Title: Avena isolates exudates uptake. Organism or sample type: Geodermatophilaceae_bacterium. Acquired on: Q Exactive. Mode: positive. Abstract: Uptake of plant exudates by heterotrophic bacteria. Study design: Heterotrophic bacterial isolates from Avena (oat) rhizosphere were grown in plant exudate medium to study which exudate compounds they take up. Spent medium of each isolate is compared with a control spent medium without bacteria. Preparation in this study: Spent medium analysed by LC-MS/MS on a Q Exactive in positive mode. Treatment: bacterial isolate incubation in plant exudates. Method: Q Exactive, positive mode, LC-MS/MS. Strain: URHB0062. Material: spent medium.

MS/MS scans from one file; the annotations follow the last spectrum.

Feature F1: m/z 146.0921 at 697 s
60.0566:18 86.0608:44[C4H8NO+] 87.0449:60[C4H7O2+ (piece *CCCC(=O)O)] 104.0712:19[C4H10NO2+] 111.0557:6[C5H7N2O+] 128.0822:12[C5H10N3O+] 129.0662:3[C5H9N2O2+] 146.0927:100[C5H12N3O2+ precursor]
Feature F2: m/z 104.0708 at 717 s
68.0504:3[C4H6N+] 69.0345:27[C4H5O+] 86.0609:26[C4H8NO+] 87.0449:100[C4H7O2+] 88.0485:3 104.0713:4[C4H10NO2+ precursor]
Feature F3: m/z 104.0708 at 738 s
68.0504:3[C4H6N+] 69.0345:27[C4H5O+] 86.0609:27[C4H8NO+] 87.0449:100[C4H7O2+] 88.0485:3 104.0713:5[C4H10NO2+ precursor]
Feature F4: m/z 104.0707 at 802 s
57.0346:2 58.0661:10 60.0455:2 60.0818:8[C3H10N+] 68.0504:2[C4H6N+] 69.0344:31[C4H5O+] 86.0608:25[C4H8NO+] 87.0448:100[C4H7O2+] 104.0712:8[C4H10NO2+ precursor]
Feature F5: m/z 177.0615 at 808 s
61.0406:100 74.0246:12[C2H4NO2+] 117.0299:11[C3H5N2O3+] 134.0565:5[C3H8N3O3+]

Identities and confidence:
F1 (146.0921): [M+H]+, C5H11N3O2, NC(N)=NCCCC(=O)O, 4-guanidinobutanoic acid [level 2]
F2 (104.0708): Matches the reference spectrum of gamma-Aminobutyric acid. Formula C4H9NO2, ion [M+H]+, structure NCCCC(=O)O. The isomer 3-aminoisobutanoic acid (CC(CN)C(=O)O) fits about as well.
F3 (104.0708): gamma-Aminobutyric acid, C4H9NO2, [M+H]+, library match (level 2). SMILES NCCCC(=O)O The spectrum does not separate it from 3-aminoisobutanoic acid (CC(CN)C(=O)O).
F4 (104.0707): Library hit: gamma-Aminobutyric acid; C4H9NO2; [M+H]+; NCCCC(=O)O. Could also be 3-aminoisobutanoic acid (CC(CN)C(=O)O).
F5 (177.0615): C4H8N4O4, seen as [M+H]+. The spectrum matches Allantoic acid, N=C(O)NC(NC(=N)O)C(=O)O (MSI level 2).
